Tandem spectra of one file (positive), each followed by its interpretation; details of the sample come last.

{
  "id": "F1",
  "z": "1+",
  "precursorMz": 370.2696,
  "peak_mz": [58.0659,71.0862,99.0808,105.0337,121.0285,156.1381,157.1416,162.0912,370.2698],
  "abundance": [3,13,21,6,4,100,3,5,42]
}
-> C19H36N3O4+; most likely C19H35N3O4 as [M+H]+. No structure assigned. Estimated probability 0.71. CE 27.5.
Annotated peaks: 370.2698 precursor; 162.0912 C10H12NO+; 156.1381 C9H18NO+; 121.0285 C7H5O2+; 105.0337 C7H5O+; 99.0808 C6H11O+; 71.0862 C5H11+

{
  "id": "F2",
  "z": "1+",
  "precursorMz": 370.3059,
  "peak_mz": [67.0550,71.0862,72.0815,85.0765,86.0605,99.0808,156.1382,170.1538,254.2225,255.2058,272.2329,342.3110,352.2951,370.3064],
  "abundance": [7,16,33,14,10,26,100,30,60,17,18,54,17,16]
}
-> C20H40N3O3+; most likely C20H39N3O3 as [M+H]+. No structure assigned. Estimated probability 0.97. CE 27.5.
Annotated peaks: 370.3064 precursor; 342.3110 C19H40N3O2+ (CO lost); 272.2329 C14H30N3O2+ (C6H10O lost); 254.2225 C14H28N3O+; 170.1538 C10H20NO+; 156.1382 C9H18NO+; 99.0808 C6H11O+; 86.0605 C4H8NO+; 85.0765 C4H9N2+; 72.0815 C4H10N+; 71.0862 C5H11+; 67.0550 C5H7+

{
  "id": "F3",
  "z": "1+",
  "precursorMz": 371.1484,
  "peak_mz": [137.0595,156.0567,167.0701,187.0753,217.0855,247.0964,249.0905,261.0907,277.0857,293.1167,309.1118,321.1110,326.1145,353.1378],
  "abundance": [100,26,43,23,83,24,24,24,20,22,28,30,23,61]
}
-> The ion is best explained as C21H23O6+. CE 27.5.
Annotated peaks: 353.1378 C21H21O5+ (H2O lost); 326.1145 C19H18O5+•; 309.1118 C19H17O4+ (C2H6O2 lost); 293.1167 C19H17O3+ (C2H6O3 lost); 277.0857 C18H13O3+ (C3H10O3 lost); 261.0907 C18H13O2+; 249.0905 C17H13O2+; 247.0964 C14H15O4+; 217.0855 C13H13O3+; 187.0753 C12H11O2+; 167.0701 C9H11O3+; 156.0567 C11H8O+•; 137.0595 C8H9O2+

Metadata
Species named by the depositors: Bombax ceiba
Instrument: Q Exactive
Study: Reference metabolome of Bombax ceiba, several tissues, redundant spectra removed
